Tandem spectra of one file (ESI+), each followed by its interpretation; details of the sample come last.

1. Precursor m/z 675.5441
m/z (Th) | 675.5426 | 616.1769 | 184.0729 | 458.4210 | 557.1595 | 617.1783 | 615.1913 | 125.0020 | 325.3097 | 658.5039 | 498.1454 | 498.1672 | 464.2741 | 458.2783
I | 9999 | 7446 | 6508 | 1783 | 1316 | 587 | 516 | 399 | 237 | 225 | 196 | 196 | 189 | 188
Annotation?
sphingomyelin; SM 32:1;O2; C37H75N2O6P; [M+H]+. Only the total of carbons and double bonds is known. RT = 318 s.
Peak assignments: 184.0729 C5H15NO4P+; 675.5426 precursor

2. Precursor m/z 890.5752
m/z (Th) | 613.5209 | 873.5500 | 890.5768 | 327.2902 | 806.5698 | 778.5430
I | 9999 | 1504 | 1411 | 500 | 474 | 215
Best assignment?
PI 37:4, C46H81O13P, [M+NH4]+; phosphatidylinositol by its class-specific fragments. RT = 332 s.
Peak assignments: 327.2902 C20H39O3+; 613.5209 C40H69O4+; 873.5500 C46H82O13P+ (loss of NH3); 890.5768 precursor

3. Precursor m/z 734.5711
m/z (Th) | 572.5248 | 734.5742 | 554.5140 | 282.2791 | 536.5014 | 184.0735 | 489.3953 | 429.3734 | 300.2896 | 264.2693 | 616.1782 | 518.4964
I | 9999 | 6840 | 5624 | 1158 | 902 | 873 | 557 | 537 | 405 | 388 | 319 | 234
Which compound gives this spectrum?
Likely formula C40H79NO10 ([M+H]+, ion C40H80NO10+). Class: Sphingolipids. RT = 343 s.
Peak assignments: 282.2791 C18H36NO+; 300.2896 C18H38NO2+; 536.5014 C34H66NO3+ (loss of C6H14O7); 554.5140 C34H68NO4+ (loss of C6H12O6); 572.5248 C34H70NO5+ (loss of C6H10O5); 734.5742 precursor

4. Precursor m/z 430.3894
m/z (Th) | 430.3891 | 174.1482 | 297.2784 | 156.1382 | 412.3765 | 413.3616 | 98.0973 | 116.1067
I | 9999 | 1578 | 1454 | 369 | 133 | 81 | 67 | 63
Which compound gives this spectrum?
Ion formula C25H52NO4+; adduct and structure open. Class: Fatty Acyls. RT = 261 s.
Peak assignments: 98.0973 C6H12N+; 156.1382 C9H18NO+; 174.1482 C9H20NO2+; 297.2784 C19H37O2+ (loss of C6H15NO2); 412.3765 C25H50NO3+ (loss of H2O); 413.3616 C25H49O4+ (loss of NH3); 430.3891 precursor

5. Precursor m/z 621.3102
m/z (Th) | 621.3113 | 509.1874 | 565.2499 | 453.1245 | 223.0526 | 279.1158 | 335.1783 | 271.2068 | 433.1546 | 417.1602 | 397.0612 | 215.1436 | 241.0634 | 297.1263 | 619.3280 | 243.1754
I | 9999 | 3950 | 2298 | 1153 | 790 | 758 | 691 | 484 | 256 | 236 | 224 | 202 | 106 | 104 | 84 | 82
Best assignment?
Likely formula C33H50O7P2 ([M+H]+, ion C33H51O7P2+). Class: Benzene and substituted derivatives. RT = 282 s.
Peak assignments: 215.1436 C15H19O+; 223.0526 C11H12O3P+; 271.2068 C19H27O+; 397.0612 C17H19O7P2+; 417.1602 C19H31O6P2+; 433.1546 C19H31O7P2+ (loss of C14H20); 453.1245 C21H27O7P2+ (loss of C12H24); 509.1874 C25H35O7P2+ (loss of C8H16); 565.2499 C29H43O7P2+ (loss of C4H8); 621.3113 precursor
Candidates for C33H50O7P2 [M+H]+, with the chance of each: 30% CC(C)(C)c1ccc(OP2OCC3(CO2)COP(=O)(Oc2ccc(C(C)(C)C)cc2C(C)(C)C)OC3)c(C(C)(C)C)c1; 4% CC(C)(C)c1ccc(OP2(=O)OCC3(CO2)COP(=O)(c2ccc(C(C)(C)C)cc2C(C)(C)C)OC3)c(C(C)(C)C)c1 (in silico); 66% not listed

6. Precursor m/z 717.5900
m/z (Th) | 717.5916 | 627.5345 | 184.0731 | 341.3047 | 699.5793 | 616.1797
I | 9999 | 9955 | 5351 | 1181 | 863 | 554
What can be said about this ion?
SM 35:1;O2, C40H81N2O6P, [M+H]+; sphingomyelin by its class-specific fragments. Only the total of carbons and double bonds is known. RT = 351 s.
Peak assignments: 184.0731 C5H15NO4P+; 341.3047 C21H41O3+; 699.5793 C40H80N2O5P+ (loss of H2O); 717.5916 precursor

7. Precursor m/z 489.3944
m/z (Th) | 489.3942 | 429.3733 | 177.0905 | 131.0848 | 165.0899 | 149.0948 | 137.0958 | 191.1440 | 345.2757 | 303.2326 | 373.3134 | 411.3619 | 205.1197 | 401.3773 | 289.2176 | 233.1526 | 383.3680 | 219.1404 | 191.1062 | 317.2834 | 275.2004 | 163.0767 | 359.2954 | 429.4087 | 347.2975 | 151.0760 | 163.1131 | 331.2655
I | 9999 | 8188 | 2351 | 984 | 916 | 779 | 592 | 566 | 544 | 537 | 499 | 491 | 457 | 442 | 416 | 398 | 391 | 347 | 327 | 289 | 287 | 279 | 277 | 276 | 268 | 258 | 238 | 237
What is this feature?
Ion formula C31H53O4+; adduct and structure open. RT = 343 s.
Peak assignments: 131.0848 C10H11+; 137.0958 C9H13O+; 177.0905 C11H13O2+; 191.1440 C13H19O+; 233.1526 C15H21O2+; 289.2176 C19H29O2+; 303.2326 C20H31O2+ (loss of C11H22O2); 383.3680 C28H47+ (loss of C3H6O4); 401.3773 C28H49O+ (loss of C3H4O3); 411.3619 C29H47O+ (loss of C2H6O3); 429.3733 C29H49O2+ (loss of C2H4O2); 489.3942 precursor

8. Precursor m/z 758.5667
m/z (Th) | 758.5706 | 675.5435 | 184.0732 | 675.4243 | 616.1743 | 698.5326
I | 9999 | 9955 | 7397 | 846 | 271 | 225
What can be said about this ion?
Lipid: PC 34:2 (C42H80NO8P, [M+H]+). RT = 308 s.
Peak assignments: 184.0732 C5H15NO4P+; 758.5706 precursor

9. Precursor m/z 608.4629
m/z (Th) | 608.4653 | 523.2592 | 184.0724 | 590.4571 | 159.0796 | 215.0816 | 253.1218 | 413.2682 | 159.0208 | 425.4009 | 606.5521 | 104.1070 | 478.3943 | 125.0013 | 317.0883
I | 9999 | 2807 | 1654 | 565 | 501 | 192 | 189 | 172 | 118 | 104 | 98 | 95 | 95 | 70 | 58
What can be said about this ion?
Lipid: LPC 24:0 (C32H66NO7P, [M+H]+). Branching and the place of the chain on the backbone are not determined. RT = 320 s.
Peak assignments: 159.0208 C6H8O3P+; 159.0796 C11H11O+; 184.0724 C5H15NO4P+; 413.2682 C19H42O7P+ (loss of C13H25N); 590.4571 C32H65NO6P+ (loss of H2O); 608.4653 precursor

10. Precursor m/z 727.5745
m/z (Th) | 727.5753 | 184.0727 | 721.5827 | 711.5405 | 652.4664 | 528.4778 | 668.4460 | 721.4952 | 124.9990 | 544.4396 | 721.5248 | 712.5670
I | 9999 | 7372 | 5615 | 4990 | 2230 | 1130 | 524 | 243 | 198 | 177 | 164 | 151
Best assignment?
sphingomyelin; SM 36:3;O2; C41H79N2O6P; [M+H]+. Only the total of carbons and double bonds is known. RT = 336 s.
Peak assignments: 184.0727 C5H15NO4P+; 528.4778 C35H62NO2+ (loss of C6H18NO4P); 711.5405 C40H76N2O6P+ (loss of CH4); 727.5753 precursor

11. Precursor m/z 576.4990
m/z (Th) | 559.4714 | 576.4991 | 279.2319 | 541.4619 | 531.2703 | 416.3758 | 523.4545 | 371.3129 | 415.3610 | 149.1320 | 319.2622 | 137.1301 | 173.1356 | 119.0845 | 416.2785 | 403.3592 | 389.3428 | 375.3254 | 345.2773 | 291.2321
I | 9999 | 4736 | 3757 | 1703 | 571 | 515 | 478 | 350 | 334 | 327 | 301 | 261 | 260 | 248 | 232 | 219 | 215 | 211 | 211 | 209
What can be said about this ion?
Likely formula C36H62O4 ([M+NH4]+, ion C36H66NO4+). RT = 256 s.
Peak assignments: 279.2319 C18H31O2+; 416.3758 C24H50NO4+ (loss of C12H16); 523.4545 C36H59O2+ (loss of 2 H2O + NH3); 541.4619 C36H61O3+ (loss of H2O + NH3); 559.4714 C36H63O4+ (loss of NH3); 576.4991 precursor

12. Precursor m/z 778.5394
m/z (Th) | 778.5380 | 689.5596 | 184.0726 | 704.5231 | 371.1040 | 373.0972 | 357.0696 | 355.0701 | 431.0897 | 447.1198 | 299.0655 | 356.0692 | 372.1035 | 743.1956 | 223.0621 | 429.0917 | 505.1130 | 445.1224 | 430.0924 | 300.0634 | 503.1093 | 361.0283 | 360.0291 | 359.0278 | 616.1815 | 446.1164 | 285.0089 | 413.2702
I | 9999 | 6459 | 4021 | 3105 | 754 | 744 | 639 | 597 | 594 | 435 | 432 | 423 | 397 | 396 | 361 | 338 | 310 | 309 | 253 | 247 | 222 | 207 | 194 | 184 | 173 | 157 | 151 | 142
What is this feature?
Fragments are those of a phosphatidylcholine. Mass fits PC 36:6, C44H76NO8P, as [M+H]+. Sum composition; the individual chains are not resolved. RT = 331 s.
Peak assignments: 184.0726 C5H15NO4P+; 371.1040 C20H20O5P+; 778.5380 precursor

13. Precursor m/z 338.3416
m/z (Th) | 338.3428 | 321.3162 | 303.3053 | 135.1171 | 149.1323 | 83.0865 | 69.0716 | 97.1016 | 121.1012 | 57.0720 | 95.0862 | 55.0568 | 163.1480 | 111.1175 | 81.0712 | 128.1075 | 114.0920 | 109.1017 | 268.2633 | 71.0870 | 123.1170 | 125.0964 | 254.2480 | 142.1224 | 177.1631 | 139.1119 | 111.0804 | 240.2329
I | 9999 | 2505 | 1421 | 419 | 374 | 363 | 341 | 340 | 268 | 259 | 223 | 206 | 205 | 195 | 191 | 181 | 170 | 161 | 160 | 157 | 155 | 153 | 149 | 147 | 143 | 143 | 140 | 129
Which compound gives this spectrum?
Ion formula C22H44NO+; adduct and structure open. Class: Fatty Acyls. RT = 271 s.
Peak assignments: 83.0865 C6H11+; 95.0862 C7H11+; 97.1016 C7H13+; 109.1017 C8H13+; 111.0804 C7H11O+; 111.1175 C8H15+; 114.0920 C6H12NO+; 121.1012 C9H13+; 123.1170 C9H15+; 125.0964 C8H13O+; 128.1075 C7H14NO+; 135.1171 C10H15+; 139.1119 C9H15O+ (loss of C13H29N); 142.1224 C8H16NO+ (loss of C14H28); 149.1323 C11H17+ (loss of C11H27NO); 163.1480 C12H19+ (loss of C10H25NO); 177.1631 C13H21+ (loss of C9H23NO); 240.2329 C15H30NO+ (loss of C7H14); 254.2480 C16H32NO+ (loss of C6H12); 268.2633 C17H34NO+ (loss of C5H10); 303.3053 C22H39+ (loss of H2O + NH3); 321.3162 C22H41O+ (loss of NH3); 338.3428 precursor

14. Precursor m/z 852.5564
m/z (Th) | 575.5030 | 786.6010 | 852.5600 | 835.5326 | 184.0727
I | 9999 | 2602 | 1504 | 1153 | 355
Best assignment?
[M+NH4]+ of PI 34:2, C43H79O13P (rule-based lipid annotation). RT = 316 s.
Peak assignments: 575.5030 C37H67O4+; 835.5326 C43H80O13P+ (loss of NH3); 852.5600 precursor

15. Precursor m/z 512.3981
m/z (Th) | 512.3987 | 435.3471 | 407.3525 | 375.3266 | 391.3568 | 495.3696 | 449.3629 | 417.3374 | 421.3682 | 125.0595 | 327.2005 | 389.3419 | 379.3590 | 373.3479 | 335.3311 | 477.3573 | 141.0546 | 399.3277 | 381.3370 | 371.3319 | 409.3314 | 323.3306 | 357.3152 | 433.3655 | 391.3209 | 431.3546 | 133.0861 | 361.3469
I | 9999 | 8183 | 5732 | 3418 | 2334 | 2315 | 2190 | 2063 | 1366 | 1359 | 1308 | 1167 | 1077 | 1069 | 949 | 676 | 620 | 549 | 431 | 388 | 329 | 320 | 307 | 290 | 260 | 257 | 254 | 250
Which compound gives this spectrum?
Likely formula C29H50O6 ([M+NH4]+, ion C29H54NO6+). RT = 296 s.
Peak assignments: 125.0595 C7H9O2+; 141.0546 C7H9O3+; 335.3311 C23H43O+ (loss of C6H11NO5); 371.3319 C26H43O+ (loss of C3H11NO5); 373.3479 C26H45O+ (loss of C3H9NO5); 375.3266 C25H43O2+ (loss of C4H11NO4); 379.3590 C25H47O2+ (loss of C4H7NO4); 381.3370 C24H45O3+ (loss of C5H9NO3); 389.3419 C26H45O2+ (loss of C3H9NO4); 391.3568 C26H47O2+ (loss of C3H7NO4); 399.3277 C27H43O2+ (loss of C2H11NO4); 407.3525 C26H47O3+ (loss of C3H7NO3); 409.3314 C25H45O4+ (loss of C4H9NO2); 417.3374 C27H45O3+ (loss of C2H9NO3); 421.3682 C27H49O3+ (loss of C2H5NO3); 435.3471 C27H47O4+ (loss of C2H7NO2); 449.3629 C28H49O4+ (loss of CH5NO2); 477.3573 C29H49O5+ (loss of H2O + NH3); 495.3696 C29H51O6+ (loss of NH3); 512.3987 precursor

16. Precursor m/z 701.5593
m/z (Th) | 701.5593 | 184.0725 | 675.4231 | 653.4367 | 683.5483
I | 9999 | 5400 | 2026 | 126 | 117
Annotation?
SM 34:2;O2, C39H77N2O6P, [M+H]+; sphingomyelin by its class-specific fragments. Only the total of carbons and double bonds is known. RT = 328 s.
Peak assignments: 184.0725 C5H15NO4P+; 701.5593 precursor

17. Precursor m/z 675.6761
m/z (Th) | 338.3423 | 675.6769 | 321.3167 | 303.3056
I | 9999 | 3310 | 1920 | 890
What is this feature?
Ion formula C44H87N2O2+; adduct and structure open. Class: Fatty Acyls. RT = 272 s.
Peak assignments: 303.3056 C22H39+; 321.3167 C22H41O+; 338.3423 C22H44NO+; 675.6769 precursor

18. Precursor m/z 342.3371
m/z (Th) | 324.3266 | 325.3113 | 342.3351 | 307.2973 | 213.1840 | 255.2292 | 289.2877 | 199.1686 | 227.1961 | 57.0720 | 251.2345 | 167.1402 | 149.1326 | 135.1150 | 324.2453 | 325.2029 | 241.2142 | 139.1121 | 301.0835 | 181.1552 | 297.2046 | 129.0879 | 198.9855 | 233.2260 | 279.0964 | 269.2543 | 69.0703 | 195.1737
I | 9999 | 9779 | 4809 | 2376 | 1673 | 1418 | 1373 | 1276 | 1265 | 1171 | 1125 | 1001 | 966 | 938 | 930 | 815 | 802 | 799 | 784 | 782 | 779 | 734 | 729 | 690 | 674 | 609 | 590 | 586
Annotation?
Ion formula C21H44NO2+; adduct and structure open. RT = 246 s.
Peak assignments: 69.0703 C5H9+; 139.1121 C9H15O+; 149.1326 C11H17+ (loss of C10H27NO2); 199.1686 C12H23O2+ (loss of C9H21N); 213.1840 C13H25O2+ (loss of C8H19N); 289.2877 C21H37+ (loss of 2 H2O + NH3); 324.3266 C21H42NO+ (loss of H2O); 325.3113 C21H41O2+ (loss of NH3); 342.3351 precursor

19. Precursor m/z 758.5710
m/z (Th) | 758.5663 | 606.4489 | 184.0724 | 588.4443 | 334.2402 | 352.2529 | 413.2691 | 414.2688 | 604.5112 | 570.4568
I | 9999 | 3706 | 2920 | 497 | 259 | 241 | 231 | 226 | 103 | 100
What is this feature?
Fragments are those of a phosphatidylcholine. Mass fits PC 34:2, C42H80NO8P, as [M+H]+. Sum composition; the individual chains are not resolved. RT = 265 s.
Peak assignments: 184.0724 C5H15NO4P+; 334.2402 C20H32NO3+; 606.4489 C32H65NO7P+ (loss of C10H16O); 758.5663 precursor

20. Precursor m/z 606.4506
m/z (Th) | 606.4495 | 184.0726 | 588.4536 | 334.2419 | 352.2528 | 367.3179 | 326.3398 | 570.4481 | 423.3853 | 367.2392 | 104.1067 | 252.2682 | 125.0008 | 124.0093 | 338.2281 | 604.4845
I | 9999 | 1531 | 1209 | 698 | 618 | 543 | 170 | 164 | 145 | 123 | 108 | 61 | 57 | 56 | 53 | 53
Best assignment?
lysophosphatidylcholine; LPC 24:1; C32H64NO7P; [M+H]+. Possibly an in-source product of scan 19. RT = 265 s.
Peak assignments: 104.1067 C5H14NO+; 184.0726 C5H15NO4P+; 326.3398 C21H44NO+; 423.3853 C27H51O3+ (loss of C5H14NO4P); 606.4495 precursor

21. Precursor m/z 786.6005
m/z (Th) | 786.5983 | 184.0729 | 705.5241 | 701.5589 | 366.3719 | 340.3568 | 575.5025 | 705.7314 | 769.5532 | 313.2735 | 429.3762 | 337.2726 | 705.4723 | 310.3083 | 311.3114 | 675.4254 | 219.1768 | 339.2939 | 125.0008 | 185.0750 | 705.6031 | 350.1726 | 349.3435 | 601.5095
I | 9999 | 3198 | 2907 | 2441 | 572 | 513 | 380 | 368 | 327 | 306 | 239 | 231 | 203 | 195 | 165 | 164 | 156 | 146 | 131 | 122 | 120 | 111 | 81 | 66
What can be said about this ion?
PC 36:2, C44H84NO8P, [M+H]+; phosphatidylcholine by its class-specific fragments. RT = 329 s.
Peak assignments: 125.0008 C2H6O4P+; 184.0729 C5H15NO4P+; 313.2735 C19H37O3+; 337.2726 C21H37O3+; 340.3568 C22H46NO+; 366.3719 C24H48NO+; 429.3762 C29H49O2+; 575.5025 C37H67O4+; 705.5241 C42H74O6P+ (loss of C2H11NO2); 786.5983 precursor

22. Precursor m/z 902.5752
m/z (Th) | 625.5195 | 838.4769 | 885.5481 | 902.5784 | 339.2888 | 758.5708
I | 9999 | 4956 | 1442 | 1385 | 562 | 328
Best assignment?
phosphatidylinositol; PI 38:5; C47H81O13P; [M+NH4]+. RT = 321 s.
Peak assignments: 339.2888 C21H39O3+; 885.5481 C47H82O13P+ (loss of NH3); 902.5784 precursor

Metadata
Source: Mus musculus
Treatment: maternal Western diet plus BPA
Material: plasma
Time: 10 months
Data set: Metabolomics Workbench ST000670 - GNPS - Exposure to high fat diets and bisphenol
